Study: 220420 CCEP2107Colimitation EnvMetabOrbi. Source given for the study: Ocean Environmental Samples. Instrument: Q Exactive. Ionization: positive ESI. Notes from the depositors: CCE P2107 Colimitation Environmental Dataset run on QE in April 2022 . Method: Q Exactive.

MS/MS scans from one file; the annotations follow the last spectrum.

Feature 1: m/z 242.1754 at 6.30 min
# DOMINANT
161.133 [C12H17+ (CH7NO3 lost)], 179.143 [C12H19O+ (CH5NO2 lost)], 193.086
# MAJOR
95.086 [C7H11+], 97.065 [C6H9O+], 116.071, 123.081 [C8H11O+], 141.091 [C8H13O2+], 151.076, 189.128 [C13H17O+ (2 H2O + NH3 lost)], 207.138 [C13H19O2+ (H2O + NH3 lost)], 210.113, 225.113, 225.149 [C13H21O3+ (NH3 lost)]
Feature 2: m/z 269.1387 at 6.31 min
# DOMINANT
111.044 [C6H7O2+], 177.091 [C11H13O2+ (C3H8O3 lost)], 191.107 [C12H15O2+ (C2H6O3 lost)], 195.102 [C11H15O3+ (C3H6O2 lost)], 209.117 [C12H17O3+ (C2H4O2 lost)], 237.113 [C13H17O4+ (CH4O lost)]
# MAJOR
121.101 [C9H13+], 123.117 [C9H15+], 135.081 [C9H11O+], 135.117 [C10H15+], 173.096 [C12H13O+ (C2H8O4 lost)], 181.122 [C11H17O2+ (C3H4O3 lost)], 205.086 [C12H13O3+ (C2H8O2 lost)], 251.164
Feature 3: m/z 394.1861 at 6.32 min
# DOMINANT
359.149 [C20H23O6+ (H2O + NH3 lost)], 377.159 [C20H25O7+ (NH3 lost)]
# MAJOR
313.144 [C19H21O4+ (CH7NO3 lost)], 331.155 [C19H23O5+ (CH5NO2 lost)], 341.139 [C20H21O5+ (2 H2O + NH3 lost)], 341.175, 359.187, 377.198
# MINOR
271.133 [C17H19O3+], 299.128 [C18H19O4+ (C2H9NO3 lost)], 313.180, 317.139 [C18H21O5+ (C2H7NO2 lost)], 345.135 [C19H21O6+ (CH7NO lost)], 394.181

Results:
1 (242.1754): Composition C13H24NO3+; not identified further.
2 (269.1387): Composition C14H21O5+; not identified further.
3 (394.1861): Composition C20H28NO7+; not identified further.
